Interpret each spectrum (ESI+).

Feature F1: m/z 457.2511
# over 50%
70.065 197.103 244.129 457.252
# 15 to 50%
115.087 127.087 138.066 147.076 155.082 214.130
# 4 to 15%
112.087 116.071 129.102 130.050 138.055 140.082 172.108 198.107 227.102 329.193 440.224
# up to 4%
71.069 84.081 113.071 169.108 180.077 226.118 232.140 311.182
C18H33N8O6+; most likely C18H32N8O6 as [M+H]+. No structure assigned. Class: Polypeptides. It comes off at 0.3 min.
Peaks: m/z 457.252 precursor | m/z 440.224 C18H30N7O6+ loss of NH3 | m/z 329.193 C13H25N6O4+ | m/z 311.182 C13H23N6O3+ | m/z 244.129 C10H18N3O4+ | m/z 232.140 C8H18N5O3+ | m/z 227.102 C10H15N2O4+ | m/z 214.130 C8H16N5O2+ | m/z 197.103 C8H13N4O2+ | m/z 172.108 C7H14N3O2+ | m/z 169.108 C7H13N4O+ | m/z 155.082 C7H11N2O2+ | m/z 147.076 C5H11N2O3+ | m/z 140.082 C6H10N3O+ | m/z 138.066 C6H8N3O+ | m/z 138.055 C7H8NO2+ | m/z 130.050 C5H8NO3+ | m/z 129.102 C6H13N2O+ | m/z 127.087 C6H11N2O+ | m/z 116.071 C5H10NO2+ | m/z 115.087 C5H11N2O+ | m/z 112.087 C5H10N3+ | m/z 70.065 C4H8N+
Structure candidates for C18H32N8O6 [M+H]+, most likely first: N=C(N)NCCCC(NC(=O)CN)C(=O)N1CCCC1C(=O)NC(CCC(N)=O)C(=O)O (in silico) (0.14) | other (0.86)

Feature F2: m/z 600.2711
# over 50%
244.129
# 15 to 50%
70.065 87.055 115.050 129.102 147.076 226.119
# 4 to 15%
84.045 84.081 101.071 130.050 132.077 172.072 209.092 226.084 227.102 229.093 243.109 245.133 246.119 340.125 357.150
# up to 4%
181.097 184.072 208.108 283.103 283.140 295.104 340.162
C23H38N9O10+; most likely C23H37N9O10 as [M+H]+. No structure assigned. It comes off at 0.3 min.
Peaks: m/z 246.119 C8H16N5O4+ | m/z 244.129 C10H18N3O4+ | m/z 229.093 C8H13N4O4+ | m/z 227.102 C10H15N2O4+ | m/z 226.119 C10H16N3O3+ | m/z 226.084 C10H8N7+ | m/z 209.092 C10H13N2O3+ | m/z 172.072 C6H10N3O3+ | m/z 147.076 C5H11N2O3+ | m/z 132.077 C4H10N3O2+ | m/z 130.050 C5H8NO3+ | m/z 129.102 C6H13N2O+ | m/z 115.050 C4H7N2O2+ | m/z 101.071 C4H9N2O+ | m/z 87.055 C3H7N2O+ | m/z 84.081 C5H10N+ | m/z 84.045 C4H6NO+ | m/z 70.065 C4H8N+

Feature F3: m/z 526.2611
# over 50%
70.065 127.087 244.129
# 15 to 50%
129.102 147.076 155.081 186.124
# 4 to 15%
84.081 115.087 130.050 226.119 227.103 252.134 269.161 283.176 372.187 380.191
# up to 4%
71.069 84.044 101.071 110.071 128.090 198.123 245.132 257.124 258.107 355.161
C22H36N7O8+; most likely C22H35N7O8 as [M+H]+. No structure assigned. It comes off at 0.4 min.
Peaks: m/z 380.191 C17H26N5O5+ | m/z 372.187 C15H26N5O6+ | m/z 252.134 C12H18N3O3+ | m/z 244.129 C10H18N3O4+ | m/z 227.103 C10H15N2O4+ | m/z 226.119 C10H16N3O3+ | m/z 186.124 C8H16N3O2+ | m/z 155.081 C7H11N2O2+ | m/z 147.076 C5H11N2O3+ | m/z 130.050 C5H8NO3+ | m/z 129.102 C6H13N2O+ | m/z 127.087 C6H11N2O+ | m/z 115.087 C5H11N2O+ | m/z 84.081 C5H10N+ | m/z 70.065 C4H8N+
Structure candidates for C22H35N7O8 [M+H]+, most likely first: NCC(=O)N1CCCC1C(=O)N1CCCC1C(=O)NC(CCC(N)=O)C(=O)NC(CCC(N)=O)C(=O)O (in silico) (0.22) | other (0.78)

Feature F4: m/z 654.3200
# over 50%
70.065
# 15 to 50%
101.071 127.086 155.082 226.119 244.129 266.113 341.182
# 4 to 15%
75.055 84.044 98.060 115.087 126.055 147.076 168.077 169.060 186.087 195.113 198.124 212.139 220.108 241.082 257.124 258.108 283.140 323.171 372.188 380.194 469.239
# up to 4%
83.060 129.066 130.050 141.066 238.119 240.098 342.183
C27H44N9O10+; most likely C27H43N9O10 as [M+H]+. No structure assigned. Class: Polypeptides. It comes off at 0.4 min.
Peaks: m/z 469.239 C20H33N6O7+ | m/z 380.194 C17H26N5O5+ | m/z 266.113 C12H16N3O4+ | m/z 258.108 C10H16N3O5+ | m/z 244.129 C10H18N3O4+ | m/z 241.082 C10H13N2O5+ | m/z 226.119 C10H16N3O3+ | m/z 220.108 C11H14N3O2+ | m/z 212.139 C10H18N3O2+ | m/z 198.124 C9H16N3O2+ | m/z 195.113 C10H15N2O2+ | m/z 186.087 C7H12N3O3+ | m/z 169.060 C7H9N2O3+ | m/z 168.077 C7H10N3O2+ | m/z 155.082 C7H11N2O2+ | m/z 147.076 C5H11N2O3+ | m/z 127.086 C6H11N2O+ | m/z 126.055 C6H8NO2+ | m/z 115.087 C5H11N2O+ | m/z 101.071 C4H9N2O+ | m/z 98.060 C5H8NO+ | m/z 84.044 C4H6NO+ | m/z 75.055 C2H7N2O+ | m/z 70.065 C4H8N+

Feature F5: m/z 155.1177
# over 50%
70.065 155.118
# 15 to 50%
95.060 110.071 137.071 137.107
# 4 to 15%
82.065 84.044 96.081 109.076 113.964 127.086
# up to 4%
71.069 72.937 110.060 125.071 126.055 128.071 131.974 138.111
The ion is C8H15N2O+. It comes off at 0.4 min.
Peaks: m/z 155.118 precursor | m/z 137.107 C8H13N2+ loss of H2O | m/z 127.086 C6H11N2O+ loss of C2H4 | m/z 110.060 C6H8NO+ loss of C2H7N | m/z 109.076 C6H9N2+ loss of C2H6O | m/z 96.081 C6H10N+ loss of C2H5NO | m/z 95.060 C5H7N2+ loss of C3H8O | m/z 84.044 C4H6NO+ loss of C4H9N | m/z 82.065 C5H8N+ loss of C3H7NO | m/z 70.065 C4H8N+ loss of C4H7NO

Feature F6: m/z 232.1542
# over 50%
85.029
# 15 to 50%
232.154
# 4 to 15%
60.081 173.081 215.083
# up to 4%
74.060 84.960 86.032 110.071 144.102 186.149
Lipid CAR 4:0 (C11H21NO4, [M+H]+), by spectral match. The spectrum gives chain length, not branching or attachment site. Class: acylcarnitine. It comes off at 0.6 min.
Peaks: m/z 232.154 precursor | m/z 173.081 C8H13O4+ loss of C3H9N | m/z 144.102 C7H14NO2+ loss of C4H8O2 | m/z 85.029 C4H5O2+ | m/z 60.081 C3H10N+

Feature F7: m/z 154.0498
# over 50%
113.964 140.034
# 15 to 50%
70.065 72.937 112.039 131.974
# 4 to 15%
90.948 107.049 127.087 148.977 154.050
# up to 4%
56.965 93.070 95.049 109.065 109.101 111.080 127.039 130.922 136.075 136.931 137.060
C7H8NO3+; most likely C7H7NO3 as [M+H]+. No structure assigned. Class: Pyridines and derivatives. It comes off at 1.5 min.
Peaks: m/z 154.050 precursor | m/z 140.034 C6H6NO3+ loss of CH2 | m/z 112.039 C5H6NO2+ loss of C2H2O | m/z 70.065 C4H8N+ loss of C3O3
Structure candidates for C7H7NO3 [M+H]+, most likely first: methyl 3-hydroxypyridine-2-carboxylate, COC(=O)c1ncccc1O (0.09) | methyl 5-hydroxypyridine-2-carboxylate, COC(=O)c1ccc(O)cn1 (0.06) | methyl 4-methylidene-5-oxo-1H-pyrrole-2-carboxylate, C=C1C=C(C(=O)OC)NC1=O (0.03) | other (0.82)

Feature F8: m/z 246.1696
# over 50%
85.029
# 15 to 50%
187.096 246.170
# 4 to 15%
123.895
The ion is C12H24NO4+. It comes off at 1.5 min.
Peaks: m/z 246.170 precursor | m/z 187.096 C9H15O4+ loss of C3H9N | m/z 85.029 C4H5O2+

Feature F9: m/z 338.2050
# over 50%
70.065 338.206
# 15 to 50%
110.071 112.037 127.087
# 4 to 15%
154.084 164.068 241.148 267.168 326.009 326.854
C15H29N3NaO4+; most likely C15H29N3O4 as [M+Na]+. No structure assigned. It comes off at 1.9 min.
Peaks: m/z 338.206 precursor | m/z 267.168 C12H24N2NaO3+ loss of C3H5NO | m/z 164.068 C7H11NNaO2+ | m/z 154.084 C6H13NNaO2+ | m/z 127.087 C6H11N2O+ | m/z 112.037 C3H7NNaO2+ | m/z 110.071 C5H8N3+ | m/z 70.065 C4H8N+

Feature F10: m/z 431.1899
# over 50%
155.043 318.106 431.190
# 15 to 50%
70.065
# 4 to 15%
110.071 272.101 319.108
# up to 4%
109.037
C19H28N4NaO6+; most likely C19H28N4O6 as [M+Na]+. No structure assigned. Class: Polypeptides. It comes off at 2.4 min.
Peaks: m/z 431.190 precursor | m/z 318.106 C13H17N3NaO5+ | m/z 272.101 C12H15N3NaO3+ | m/z 155.043 C4H8N2NaO3+ | m/z 110.071 C5H8N3+ | m/z 70.065 C4H8N+

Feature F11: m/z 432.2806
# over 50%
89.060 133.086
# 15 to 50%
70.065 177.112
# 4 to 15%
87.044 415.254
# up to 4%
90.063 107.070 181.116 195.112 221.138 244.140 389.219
The ion is C18H42NO10+. It comes off at 2.6 min.
Peaks: m/z 415.254 C18H39O10+ loss of NH3 | m/z 177.112 C8H17O4+ | m/z 133.086 C6H13O3+ | m/z 89.060 C4H9O2+ | m/z 87.044 C4H7O2+

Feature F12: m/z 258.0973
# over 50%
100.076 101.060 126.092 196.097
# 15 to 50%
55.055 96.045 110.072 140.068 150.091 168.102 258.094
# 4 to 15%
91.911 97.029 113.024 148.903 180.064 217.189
The ion is C11H16NO6+. It comes off at 2.7 min.
Peaks: m/z 258.094 precursor | m/z 196.097 C10H14NO3+ loss of CH2O3 | m/z 168.102 C9H14NO2+ loss of C2H2O4 | m/z 150.091 C9H12NO+ | m/z 126.092 C7H12NO+ | m/z 113.024 C5H5O3+ | m/z 101.060 C5H9O2+ | m/z 100.076 C5H10NO+ | m/z 97.029 C5H5O2+ | m/z 96.045 C5H6NO+ | m/z 55.055 C4H7+

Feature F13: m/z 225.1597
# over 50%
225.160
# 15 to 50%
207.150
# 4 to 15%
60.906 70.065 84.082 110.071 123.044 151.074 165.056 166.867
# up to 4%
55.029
The ion is C12H21N2O2+. It comes off at 2.7 min.
Peaks: m/z 225.160 precursor | m/z 207.150 C12H19N2O+ loss of H2O | m/z 123.044 C7H7O2+ | m/z 84.082 C5H10N+ | m/z 70.065 C4H8N+ | m/z 55.029 C2H3N2+

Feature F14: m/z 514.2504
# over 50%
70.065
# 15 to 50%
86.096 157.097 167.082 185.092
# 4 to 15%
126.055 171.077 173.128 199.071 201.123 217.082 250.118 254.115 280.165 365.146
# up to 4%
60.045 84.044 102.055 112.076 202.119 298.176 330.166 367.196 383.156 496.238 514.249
C22H36N5O9+; most likely C22H35N5O9 as [M+H]+. No structure assigned. Class: Carboxylic acids and derivatives. It comes off at 2.8 min.
Peaks: m/z 514.249 precursor | m/z 365.146 C16H21N4O6+ | m/z 280.165 C14H22N3O3+ | m/z 250.118 C12H16N3O3+ | m/z 217.082 C8H13N2O5+ | m/z 201.123 C9H17N2O3+ | m/z 199.071 C8H11N2O4+ | m/z 185.092 C8H13N2O3+ | m/z 173.128 C8H17N2O2+ | m/z 171.077 C7H11N2O3+ | m/z 167.082 C8H11N2O2+ | m/z 157.097 C7H13N2O2+ | m/z 126.055 C6H8NO2+ | m/z 86.096 C5H12N+ | m/z 70.065 C4H8N+

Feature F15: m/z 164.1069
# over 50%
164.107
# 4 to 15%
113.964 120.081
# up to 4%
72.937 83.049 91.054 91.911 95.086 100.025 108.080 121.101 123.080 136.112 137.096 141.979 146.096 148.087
C10H14NO+; most likely C10H13NO as [M+H]+. No structure assigned. It comes off at 3.6 min.
Peaks: m/z 164.107 precursor | m/z 146.096 C10H12N+ loss of H2O | m/z 137.096 C9H13O+ loss of HCN | m/z 136.112 C9H14N+ loss of CO | m/z 123.080 C8H11O+ loss of C2H3N | m/z 121.101 C9H13+ loss of HNCO | m/z 120.081 C8H10N+ loss of C2H4O | m/z 108.080 C7H10N+ loss of C3H4O | m/z 95.086 C7H11+ loss of C3H3NO | m/z 91.054 C7H7+ loss of C3H7NO | m/z 83.049 C5H7O+ loss of C5H7N

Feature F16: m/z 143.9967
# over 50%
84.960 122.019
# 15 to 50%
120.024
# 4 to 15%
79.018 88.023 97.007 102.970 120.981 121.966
No annotation. It comes off at 4.5 min.

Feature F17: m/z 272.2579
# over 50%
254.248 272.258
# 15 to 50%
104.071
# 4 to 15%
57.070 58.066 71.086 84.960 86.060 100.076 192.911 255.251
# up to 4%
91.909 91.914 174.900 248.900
C16H34NO2+; most likely C16H33NO2 as [M+H]+. No structure assigned. It comes off at 5.2 min.
Peaks: m/z 272.258 precursor | m/z 254.248 C16H32NO+ loss of H2O | m/z 104.071 C4H10NO2+ | m/z 100.076 C5H10NO+ | m/z 86.060 C4H8NO+ | m/z 71.086 C5H11+ | m/z 58.066 C3H8N+ | m/z 57.070 C4H9+
Structure candidates for C16H33NO2 [M+H]+, most likely first: CCCCCCCCCCCCN1CCOC(O)C1 (in silico) (0.11) | other (0.89)

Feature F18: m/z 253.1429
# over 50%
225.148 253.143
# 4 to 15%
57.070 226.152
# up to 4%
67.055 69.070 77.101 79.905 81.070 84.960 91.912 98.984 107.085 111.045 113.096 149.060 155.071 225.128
C14H21O4+; most likely C14H20O4 as [M+H]+. No structure assigned. It comes off at 5.3 min.
Peaks: m/z 253.143 precursor | m/z 225.148 C13H21O3+ loss of CO | m/z 57.070 C4H9+
Structure candidates for C14H20O4 [M+H]+, most likely first: CCCCCCCc1cc(OC)c(C=O)c(=O)o1 (in silico) (0.08) | 3,5-ditert-butyl-4-hydroxy-6-oxopyran-2-carbaldehyde, CC(C)(C)c1c(C=O)oc(=O)c(C(C)(C)C)c1O (0.04) | other (0.88)

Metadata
Source: Homo sapiens
Instrument: Q Exactive
Preparation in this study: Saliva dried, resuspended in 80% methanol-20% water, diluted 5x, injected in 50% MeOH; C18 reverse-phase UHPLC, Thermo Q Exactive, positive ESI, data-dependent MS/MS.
Extract: 80% methanol
Material: saliva
Time: 10:00 h
Title: SEED - Saliva Dataset
